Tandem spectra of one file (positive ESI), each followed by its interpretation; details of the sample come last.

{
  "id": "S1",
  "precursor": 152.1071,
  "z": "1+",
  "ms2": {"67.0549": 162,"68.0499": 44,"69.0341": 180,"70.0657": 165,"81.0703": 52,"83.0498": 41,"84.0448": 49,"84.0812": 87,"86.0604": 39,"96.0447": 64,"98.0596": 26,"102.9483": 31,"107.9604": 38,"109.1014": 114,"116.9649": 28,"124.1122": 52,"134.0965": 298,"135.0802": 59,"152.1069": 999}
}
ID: The ion is C9H14NO+. (p = 0.99). RT 1.8 min.
Peaks:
  67.0549 C5H7+ loss of C4H7NO
  68.0499 C4H6N+ loss of C5H8O
  69.0341 C4H5O+ loss of C5H9N
  70.0657 C4H8N+ loss of C5H6O
  81.0703 C6H9+ loss of C3H5NO
  83.0498 C5H7O+ loss of C4H7N
  84.0448 C4H6NO+ loss of C5H8
  84.0812 C5H10N+ loss of C4H4O
  86.0604 C4H8NO+ loss of C5H6
  96.0447 C5H6NO+ loss of C4H8
  98.0596 C5H8NO+ loss of C4H6
  109.1014 C8H13+ loss of HNCO
  124.1122 C8H14N+ loss of CO
  134.0965 C9H12N+ loss of H2O
  135.0802 C9H11O+ loss of NH3
  152.1069 C9H14NO+ (precursor)

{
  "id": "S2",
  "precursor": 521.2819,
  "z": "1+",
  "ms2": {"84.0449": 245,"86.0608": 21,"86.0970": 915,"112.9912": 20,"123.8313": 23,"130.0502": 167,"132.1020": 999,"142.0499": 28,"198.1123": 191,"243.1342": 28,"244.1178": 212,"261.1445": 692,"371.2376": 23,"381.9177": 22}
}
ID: The ion is C22H41N4O10+. Class: Carboxylic acids and derivatives. (p = 0.99). RT 1.8 min.
Peaks:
  84.0449 C4H6NO+
  86.0970 C5H12N+
  130.0502 C5H8NO3+
  132.1020 C6H14NO2+
  198.1123 C10H16NO3+
  244.1178 C11H18NO5+
  261.1445 C11H21N2O5+

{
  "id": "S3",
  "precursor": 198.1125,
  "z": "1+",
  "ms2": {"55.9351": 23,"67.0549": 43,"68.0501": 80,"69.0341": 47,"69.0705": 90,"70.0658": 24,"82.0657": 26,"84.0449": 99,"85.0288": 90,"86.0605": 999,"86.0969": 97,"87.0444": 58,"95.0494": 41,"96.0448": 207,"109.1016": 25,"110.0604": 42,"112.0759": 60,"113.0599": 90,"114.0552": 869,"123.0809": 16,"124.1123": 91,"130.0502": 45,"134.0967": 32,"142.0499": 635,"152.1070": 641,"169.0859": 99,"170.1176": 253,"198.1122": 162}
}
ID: The ion is C10H16NO3+. (p = 0.99). RT 1.8 min.
Peaks:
  67.0549 C5H7+ loss of C5H9NO3
  68.0501 C4H6N+ loss of C6H10O3
  69.0341 C4H5O+ loss of C6H11NO2
  69.0705 C5H9+ loss of C5H7NO3
  84.0449 C4H6NO+ loss of C6H10O2
  85.0288 C4H5O2+ loss of C6H11NO
  86.0605 C4H8NO+ loss of C6H8O2
  86.0969 C5H12N+ loss of C5H4O3
  87.0444 C4H7O2+ loss of C6H9NO
  95.0494 C6H7O+ loss of C4H9NO2
  96.0448 C5H6NO+ loss of C5H10O2
  110.0604 C6H8NO+ loss of C4H8O2
  112.0759 C6H10NO+ loss of C4H6O2
  113.0599 C6H9O2+ loss of C4H7NO
  114.0552 C5H8NO2+ loss of C5H8O
  124.1123 C8H14N+ loss of C2H2O3
  130.0502 C5H8NO3+ loss of C5H8
  142.0499 C6H8NO3+ loss of C4H8
  152.1070 C9H14NO+ loss of CH2O2
  169.0859 C9H13O3+ loss of CH3N
  170.1176 C9H16NO2+ loss of CO
  198.1122 C10H16NO3+ (precursor)

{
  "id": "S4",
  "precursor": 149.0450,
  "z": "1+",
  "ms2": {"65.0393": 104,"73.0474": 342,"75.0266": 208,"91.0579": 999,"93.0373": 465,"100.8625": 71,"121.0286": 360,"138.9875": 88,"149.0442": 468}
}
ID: Unknown. RT 1.9 min.

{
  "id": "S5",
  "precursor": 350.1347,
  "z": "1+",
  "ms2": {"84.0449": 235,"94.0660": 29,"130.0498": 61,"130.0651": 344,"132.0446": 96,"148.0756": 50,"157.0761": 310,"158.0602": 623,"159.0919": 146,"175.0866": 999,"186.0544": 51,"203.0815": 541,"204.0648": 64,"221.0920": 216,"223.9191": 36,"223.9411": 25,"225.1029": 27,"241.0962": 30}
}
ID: Ion C16H20N3O6+, likely [M+H]+ of C16H19N3O6; structure open. Class: Carboxylic acids and derivatives. (p = 0.98). RT 2.0 min.
Peaks:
  84.0449 C4H6NO+
  130.0498 C5H8NO3+
  130.0651 C9H8N+
  132.0446 C8H6NO+
  148.0756 C9H10NO+
  157.0761 C10H9N2+ loss of C6H11NO6
  158.0602 C10H8NO+ loss of C6H12N2O5
  159.0919 C10H11N2+ loss of C6H9NO6
  175.0866 C10H11N2O+ loss of C6H9NO5
  186.0544 C11H8NO2+ loss of C5H12N2O4
  203.0815 C11H11N2O2+ loss of C5H9NO4
  221.0920 C11H13N2O3+ loss of C5H7NO3
Structure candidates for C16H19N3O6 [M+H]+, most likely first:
  NC(CCC(=O)NC(CC1C(=O)Nc2ccccc21)C(=O)O)C(=O)O (in silico) 0.14
  none of these 0.86

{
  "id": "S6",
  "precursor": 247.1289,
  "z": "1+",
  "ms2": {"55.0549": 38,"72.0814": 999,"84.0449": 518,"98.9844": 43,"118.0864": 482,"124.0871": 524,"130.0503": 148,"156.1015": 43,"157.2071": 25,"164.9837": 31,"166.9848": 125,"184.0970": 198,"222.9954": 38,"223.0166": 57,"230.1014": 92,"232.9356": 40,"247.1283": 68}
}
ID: Ion C10H19N2O5+, likely [M+H]+ of C10H18N2O5; structure open. Class: Carboxylic acids and derivatives. (p = 0.99). RT 2.1 min.
Peaks:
  72.0814 C4H10N+ loss of C6H9NO5
  84.0449 C4H6NO+ loss of C6H13NO4
  118.0864 C5H12NO2+ loss of C5H7NO3
  130.0503 C5H8NO3+ loss of C5H11NO2
  156.1015 C8H14NO2+ loss of C2H5NO3
  184.0970 C9H14NO3+ loss of CH5NO2
  247.1283 C10H19N2O5+ (precursor)
Structure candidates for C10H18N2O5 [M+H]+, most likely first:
  gamma-glutamylvaline, CC(C)C(NC(=O)CCC(N)C(=O)O)C(=O)O 0.28
  2-amino-5-[[(1S)-1-carboxybutyl]amino]-5-oxopentanoic acid, CCCC(NC(=O)CCC(N)C(=O)O)C(=O)O 0.08
  H-glu-val-oh, CC(C)C(NC(=O)C(N)CCC(=O)O)C(=O)O 0.04
  none of these 0.60

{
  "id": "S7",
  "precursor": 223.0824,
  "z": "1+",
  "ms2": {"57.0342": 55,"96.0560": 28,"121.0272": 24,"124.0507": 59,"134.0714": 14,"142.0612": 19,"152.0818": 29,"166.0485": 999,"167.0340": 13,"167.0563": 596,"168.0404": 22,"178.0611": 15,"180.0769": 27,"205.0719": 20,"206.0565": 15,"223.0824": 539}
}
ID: The ion is C9H11N4O3+. Class: Pteridines and derivatives. (p = 1.00). RT 2.2 min.
Peaks:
  57.0342 C3H5O+ loss of C6H6N4O2
  124.0507 C5H6N3O+ loss of C4H5NO2
  166.0485 C6H6N4O2+•
  167.0563 C6H7N4O2+ loss of C3H4O
  223.0824 C9H11N4O3+ (precursor)

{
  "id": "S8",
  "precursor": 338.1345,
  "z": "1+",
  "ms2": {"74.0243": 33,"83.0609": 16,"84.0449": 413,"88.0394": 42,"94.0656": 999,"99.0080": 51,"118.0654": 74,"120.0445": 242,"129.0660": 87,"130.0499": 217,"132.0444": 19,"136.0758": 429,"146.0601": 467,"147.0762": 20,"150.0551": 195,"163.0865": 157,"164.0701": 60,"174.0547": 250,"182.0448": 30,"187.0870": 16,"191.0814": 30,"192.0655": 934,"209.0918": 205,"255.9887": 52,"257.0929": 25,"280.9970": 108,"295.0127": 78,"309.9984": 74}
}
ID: Ion C15H20N3O6+, likely [M+H]+ of C15H19N3O6; structure open. Class: Carboxylic acids and derivatives. (p = 1.00). RT 2.2 min.
Peaks:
  84.0449 C4H6NO+
  88.0394 C3H6NO2+
  94.0656 C6H8N+
  99.0080 C4H3O3+
  118.0654 C8H8N+
  120.0445 C7H6NO+
  129.0660 C5H9N2O2+
  130.0499 C5H8NO3+
  136.0758 C8H10NO+
  146.0601 C9H8NO+ loss of C6H12N2O5
  150.0551 C8H8NO2+ loss of C7H12N2O4
  163.0865 C9H11N2O+ loss of C6H9NO5
  164.0701 C9H10NO2+ loss of C6H10N2O4
  174.0547 C10H8NO2+ loss of C5H12N2O4
  192.0655 C10H10NO3+ loss of C5H10N2O3
  209.0918 C10H13N2O3+ loss of C5H7NO3
Structure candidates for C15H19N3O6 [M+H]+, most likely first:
  Nc1ccccc1C(=O)CC(NC(=O)CCC(N)C(=O)O)C(=O)O (in silico) 0.20
  none of these 0.80

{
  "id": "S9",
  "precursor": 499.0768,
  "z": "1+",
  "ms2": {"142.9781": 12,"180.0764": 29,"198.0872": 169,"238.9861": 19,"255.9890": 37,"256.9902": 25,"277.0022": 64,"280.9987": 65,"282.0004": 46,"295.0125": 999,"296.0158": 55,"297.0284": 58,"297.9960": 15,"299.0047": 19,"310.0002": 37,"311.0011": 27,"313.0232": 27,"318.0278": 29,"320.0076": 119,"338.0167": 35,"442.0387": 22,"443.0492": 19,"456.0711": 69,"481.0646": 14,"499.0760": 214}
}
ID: Formula C16H12F2N8O9 ([M+H]+), rings plus double bonds: 14. No structure assigned. RT 2.2 min.
Peaks:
  277.0022 C7H3F2N4O6+
  295.0125 C7H5F2N4O7+
  456.0711 C15H12F2N7O8+ loss of HNCO
  499.0760 C16H13F2N8O9+ (precursor)

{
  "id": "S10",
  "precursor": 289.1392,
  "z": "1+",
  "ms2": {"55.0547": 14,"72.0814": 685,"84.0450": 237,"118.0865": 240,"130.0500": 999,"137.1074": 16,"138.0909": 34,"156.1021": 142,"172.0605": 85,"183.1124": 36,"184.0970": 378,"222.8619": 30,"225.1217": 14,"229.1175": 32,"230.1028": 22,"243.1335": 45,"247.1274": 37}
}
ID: Ion C12H21N2O6+, likely [M+H]+ of C12H20N2O6; structure open. Class: Carboxylic acids and derivatives. (p = 1.00). RT 2.2 min.
Peaks:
  72.0814 C4H10N+
  84.0450 C4H6NO+
  118.0865 C5H12NO2+ loss of C7H9NO4
  130.0500 C5H8NO3+ loss of C7H13NO3
  156.1021 C8H14NO2+ loss of C4H7NO4
  172.0605 C7H10NO4+ loss of C5H11NO2
  184.0970 C9H14NO3+ loss of C3H7NO3
  243.1335 C11H19N2O4+ loss of CH2O2
Structure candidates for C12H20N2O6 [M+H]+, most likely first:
  CC(=O)NC(CCC(=O)NC(C(=O)O)C(C)C)C(=O)O (in silico) 0.22
  none of these 0.78

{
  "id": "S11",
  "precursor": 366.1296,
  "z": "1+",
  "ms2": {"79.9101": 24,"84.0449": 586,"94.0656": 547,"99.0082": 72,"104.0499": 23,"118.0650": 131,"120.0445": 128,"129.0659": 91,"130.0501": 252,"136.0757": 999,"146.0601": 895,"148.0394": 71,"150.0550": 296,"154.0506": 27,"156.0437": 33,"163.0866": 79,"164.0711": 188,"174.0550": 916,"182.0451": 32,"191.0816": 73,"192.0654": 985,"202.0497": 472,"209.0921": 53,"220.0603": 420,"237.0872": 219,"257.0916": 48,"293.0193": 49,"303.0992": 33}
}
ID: Ion C16H20N3O7+, likely [M+H]+ of C16H19N3O7; structure open. Class: Carboxylic acids and derivatives. (p = 1.00). RT 2.2 min.
Peaks:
  84.0449 C4H6NO+
  94.0656 C6H8N+
  99.0082 C4H3O3+
  118.0650 C8H8N+
  120.0445 C7H6NO+
  129.0659 C5H9N2O2+
  130.0501 C5H8NO3+
  136.0757 C8H10NO+
  146.0601 C9H8NO+
  148.0394 C8H6NO2+
  150.0550 C8H8NO2+
  163.0866 C9H11N2O+
  164.0711 C9H10NO2+
  174.0550 C10H8NO2+ loss of C6H12N2O5
  191.0816 C10H11N2O2+ loss of C6H9NO5
  192.0654 C10H10NO3+ loss of C6H10N2O4
  202.0497 C11H8NO3+ loss of C5H12N2O4
  209.0921 C10H13N2O3+ loss of C6H7NO4
  220.0603 C11H10NO4+ loss of C5H10N2O3
  237.0872 C11H13N2O4+ loss of C5H7NO3
  257.0916 C14H13N2O3+ loss of C2H7NO4
Structure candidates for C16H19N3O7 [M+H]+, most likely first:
  NC(CCC(=O)NC(CC(=O)c1ccccc1NC=O)C(=O)O)C(=O)O (in silico) 0.15
  none of these 0.85

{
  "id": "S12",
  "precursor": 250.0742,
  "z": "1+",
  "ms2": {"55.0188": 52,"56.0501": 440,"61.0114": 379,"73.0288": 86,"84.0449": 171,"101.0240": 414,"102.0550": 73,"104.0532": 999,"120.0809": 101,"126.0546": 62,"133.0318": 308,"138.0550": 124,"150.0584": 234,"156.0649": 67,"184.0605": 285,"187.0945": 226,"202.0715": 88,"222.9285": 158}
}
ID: Ion C9H16NO5S+, likely [M+H]+ of C9H15NO5S; structure open. Class: Carboxylic acids and derivatives. (p = 0.98). RT 2.3 min.
Peaks:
  55.0188 C3H3O+ loss of C6H13NO4S
  56.0501 C3H6N+ loss of C6H10O5S
  61.0114 C2H5S+ loss of C7H11NO5
  73.0288 C3H5O2+ loss of C6H11NO3S
  84.0449 C4H6NO+ loss of C5H10O4S
  101.0240 C4H5O3+ loss of C5H11NO2S
  102.0550 C4H8NO2+ loss of C5H8O3S
  104.0532 C4H10NS+ loss of C5H6O5
  120.0809 C8H10N+ loss of CH6O5S
  126.0546 C6H8NO2+ loss of C3H8O3S
  133.0318 C5H9O2S+ loss of C4H7NO3
  138.0550 C7H8NO2+ loss of C2H8O3S
  150.0584 C5H12NO2S+ loss of C4H4O3
  156.0649 C7H10NO3+ loss of C2H6O2S
  184.0605 C8H10NO4+ loss of CH6OS
  202.0715 C8H12NO5+ loss of CH4S
Structure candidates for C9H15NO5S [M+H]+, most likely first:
  N-succinyl methionine, CSCCC(NC(=O)CCC(=O)O)C(=O)O 0.58
  none of these 0.42

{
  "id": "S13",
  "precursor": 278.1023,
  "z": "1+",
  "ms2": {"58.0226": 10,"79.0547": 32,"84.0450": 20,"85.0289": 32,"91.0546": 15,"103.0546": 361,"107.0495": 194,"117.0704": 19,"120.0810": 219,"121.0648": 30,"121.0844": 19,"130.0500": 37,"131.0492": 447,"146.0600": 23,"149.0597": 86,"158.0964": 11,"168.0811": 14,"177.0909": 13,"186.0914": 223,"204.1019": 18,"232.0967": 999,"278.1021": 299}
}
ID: Ion C14H16NO5+, likely [M+H]+ of C14H15NO5; structure open. Class: Carboxylic acids and derivatives. (p = 0.86). RT 2.3 min.
Peaks:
  103.0546 C8H7+ loss of C6H9NO5
  107.0495 C7H7O+ loss of C7H9NO4
  120.0810 C8H10N+ loss of C6H6O5
  131.0492 C9H7O+ loss of C5H9NO4
  149.0597 C9H9O2+ loss of C5H7NO3
  186.0914 C12H12NO+ loss of C2H4O4
  232.0967 C13H14NO3+ loss of CH2O2
  278.1021 C14H16NO5+ (precursor)
Structure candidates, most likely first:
  O=C(O)C1CCC(=O)N1C(Cc1ccccc1)C(=O)O as [M+H]+ (in silico) 0.17
  2-[[(1R)-1-carboxy-2-phenylethyl]amino]pentanedioic acid, O=C(O)CCC(NC(Cc1ccccc1)C(=O)O)C(=O)O as [M+H-H2O]+ 0.07
  O=C(O)C1CC(=O)N(C(Cc2ccccc2)C(=O)O)C1 as [M+H]+ 0.05
  CC(=CC(=O)O)C(=O)NC(Cc1ccccc1)C(=O)O as [M+H]+ 0.04
  none of these 0.67

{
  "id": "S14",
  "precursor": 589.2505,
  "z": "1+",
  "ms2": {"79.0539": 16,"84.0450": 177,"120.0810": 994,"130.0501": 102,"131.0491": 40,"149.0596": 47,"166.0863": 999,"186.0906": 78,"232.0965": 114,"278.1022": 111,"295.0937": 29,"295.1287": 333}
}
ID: The ion is C28H37N4O10+. Class: Carboxylic acids and derivatives. (p = 1.00). RT 2.3 min.
Peaks:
  84.0450 C4H6NO+
  120.0810 C8H10N+
  130.0501 C5H8NO3+
  131.0491 C9H7O+
  149.0596 C9H9O2+
  166.0863 C9H12NO2+
  232.0965 C13H14NO3+
  278.1022 C14H16NO5+
  295.1287 C14H19N2O5+
Structure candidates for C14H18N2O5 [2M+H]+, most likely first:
  Glutamylphenylalanine, NC(CCC(=O)NC(Cc1ccccc1)C(=O)O)C(=O)O 0.30
  none of these 0.70

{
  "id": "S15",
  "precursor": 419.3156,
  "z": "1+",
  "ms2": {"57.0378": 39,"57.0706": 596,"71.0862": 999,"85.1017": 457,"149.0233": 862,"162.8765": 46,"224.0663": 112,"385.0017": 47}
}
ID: Not annotated. RT 2.3 min.

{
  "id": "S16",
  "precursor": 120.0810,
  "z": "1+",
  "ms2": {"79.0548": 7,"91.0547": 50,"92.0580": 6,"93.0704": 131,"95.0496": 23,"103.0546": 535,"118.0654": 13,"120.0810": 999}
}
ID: The ion is C8H10N+. Possibly formed in the source. (p = 1.00). RT 2.3 min.
Peaks:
  91.0547 C7H7+ loss of CH3N
  93.0704 C7H9+ loss of HCN
  103.0546 C8H7+ loss of NH3
  120.0810 C8H10N+ (precursor)

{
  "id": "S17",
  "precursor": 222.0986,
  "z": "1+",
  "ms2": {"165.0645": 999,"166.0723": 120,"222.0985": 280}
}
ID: Ion C9H12N5O2+, likely [M+H]+ of C9H11N5O2; structure open. Class: Pteridines and derivatives. (p = 0.92). RT 2.4 min.
Peaks:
  165.0645 C6H7N5O+•
  166.0723 C6H8N5O+ loss of C3H4O
  222.0985 C9H12N5O2+ (precursor)
Structure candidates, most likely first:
  Isosepiapterin, CCC(=O)C1=Nc2c([nH]c(N)nc2=O)NC1 as [M+H]+ 0.41
  Dihydrobiopterin, CC(O)C(O)C1=Nc2c([nH]c(N)nc2=O)NC1 as [M+H-H2O]+ 0.03
  none of these 0.56

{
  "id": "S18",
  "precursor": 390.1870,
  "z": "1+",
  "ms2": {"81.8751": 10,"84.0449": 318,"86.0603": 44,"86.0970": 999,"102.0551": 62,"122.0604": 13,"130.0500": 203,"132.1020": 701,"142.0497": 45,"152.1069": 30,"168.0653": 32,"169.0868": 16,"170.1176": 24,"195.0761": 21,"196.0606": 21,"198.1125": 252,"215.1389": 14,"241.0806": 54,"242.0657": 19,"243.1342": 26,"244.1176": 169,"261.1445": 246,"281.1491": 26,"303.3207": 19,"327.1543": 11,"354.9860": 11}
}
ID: Ion C16H28N3O8+, likely [M+H]+ of C16H27N3O8; structure open. Class: Carboxylic acids and derivatives. (p = 1.00). RT 2.4 min.
Peaks:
  84.0449 C4H6NO+
  86.0603 C4H8NO+
  86.0970 C5H12N+
  102.0551 C4H8NO2+
  130.0500 C5H8NO3+
  132.1020 C6H14NO2+
  142.0497 C6H8NO3+
  198.1125 C10H16NO3+ loss of C6H12N2O5
  244.1176 C11H18NO5+ loss of C5H10N2O3
  261.1445 C11H21N2O5+ loss of C5H7NO3
Structure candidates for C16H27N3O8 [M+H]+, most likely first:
  CC(C)CC(NC(=O)CCC(NC(=O)CCC(N)C(=O)O)C(=O)O)C(=O)O (in silico) 0.19
  none of these 0.81

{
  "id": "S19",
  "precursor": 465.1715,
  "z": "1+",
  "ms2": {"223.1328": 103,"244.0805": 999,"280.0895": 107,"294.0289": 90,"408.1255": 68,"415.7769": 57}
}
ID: Unassigned. RT 2.4 min.

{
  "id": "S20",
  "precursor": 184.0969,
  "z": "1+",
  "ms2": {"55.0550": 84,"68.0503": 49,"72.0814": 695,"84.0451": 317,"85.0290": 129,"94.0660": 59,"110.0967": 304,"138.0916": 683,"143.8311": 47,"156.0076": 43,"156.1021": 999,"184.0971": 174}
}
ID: The ion is C9H14NO3+. Class: Carboxylic acids and derivatives. (p = 1.00). RT 2.5 min.
Peaks:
  55.0550 C4H7+ loss of C5H7NO3
  68.0503 C4H6N+ loss of C5H8O3
  72.0814 C4H10N+ loss of C5H4O3
  84.0451 C4H6NO+ loss of C5H8O2
  85.0290 C4H5O2+ loss of C5H9NO
  94.0660 C6H8N+ loss of C3H6O3
  110.0967 C7H12N+ loss of C2H2O3
  138.0916 C8H12NO+ loss of CH2O2
  156.1021 C8H14NO2+ loss of CO
  184.0971 C9H14NO3+ (precursor)

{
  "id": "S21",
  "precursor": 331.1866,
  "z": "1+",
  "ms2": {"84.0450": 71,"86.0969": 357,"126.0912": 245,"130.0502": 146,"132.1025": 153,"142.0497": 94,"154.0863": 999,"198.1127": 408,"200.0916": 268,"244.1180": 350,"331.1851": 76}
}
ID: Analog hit: gamma-Glutamylleucine | CC(C)CC(N=C(O)CCC(N)C(=O)O)C(=O)O | [M+H]+ | delta +70.0419 | +C4H6O. (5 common, 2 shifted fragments) Likely C15H26N2O6, observed as [M+H]+. The scaffold is a hypothesis. RT 2.6 min.
Peaks:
  84.0450 C4H6NO+
  86.0969 C5H12N+
  126.0912 C7H12NO+
  130.0502 C5H8NO3+
  132.1025 C6H14NO2+ loss of C9H13NO4
  142.0497 C6H8NO3+ loss of C9H19NO3
  154.0863 C8H12NO2+ loss of C7H15NO4
  198.1127 C10H16NO3+ loss of C5H11NO3
  200.0916 C9H14NO4+ loss of C6H13NO2
  244.1180 C11H18NO5+ loss of C4H9NO
  331.1851 C15H27N2O6+ (precursor)

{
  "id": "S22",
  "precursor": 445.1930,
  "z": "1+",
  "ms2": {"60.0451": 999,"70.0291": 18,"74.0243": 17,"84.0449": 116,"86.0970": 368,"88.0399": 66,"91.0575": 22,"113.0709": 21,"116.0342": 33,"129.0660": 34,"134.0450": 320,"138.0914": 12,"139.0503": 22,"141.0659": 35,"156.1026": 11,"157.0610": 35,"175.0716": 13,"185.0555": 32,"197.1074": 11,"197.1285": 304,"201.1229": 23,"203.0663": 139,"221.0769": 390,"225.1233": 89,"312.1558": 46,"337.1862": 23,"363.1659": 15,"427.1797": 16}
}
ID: Ion C18H29N4O9+, likely [M+H]+ of C18H28N4O9; structure open. Class: Polypeptides. (p = 0.99). RT 2.6 min.
Peaks:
  60.0451 C2H6NO+
  84.0449 C4H6NO+
  86.0970 C5H12N+
  88.0399 C3H6NO2+
  134.0450 C4H8NO4+
  197.1285 C10H17N2O2+
  203.0663 C7H11N2O5+
  221.0769 C7H13N2O6+
  225.1233 C11H17N2O3+
  312.1558 C14H22N3O5+ loss of C4H7NO4
Structure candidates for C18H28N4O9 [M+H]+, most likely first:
  CC(C)CC(NC(=O)C1CCC(=O)N1)C(=O)NC(CO)C(=O)NC(CC(=O)O)C(=O)O (in silico) 0.17
  CCC(C)C(NC(=O)C1CCC(=O)N1)C(=O)NC(CO)C(=O)NC(CC(=O)O)C(=O)O (in silico) 0.03
  none of these 0.80

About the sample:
Species: Synechococcus elongatus
Mass spectrometer: Q Exactive HF
Study design: Native and non-targeted metabolomics of cell extracts from Synechococcus elongatus PCC 7942 and Escherichia coli, wild type versus a deletion of the cutA gene, extracted with 20% or 80% methanol. Media (BG11, LB) are included as controls.
Preparation in this study: Cells extracted with 20% or 80% methanol; LC-MS/MS on a Q Exactive HF.
Sample metadata: strain: PCC 7942; genotype: cutA deletion; extract: 20% methanol
Project: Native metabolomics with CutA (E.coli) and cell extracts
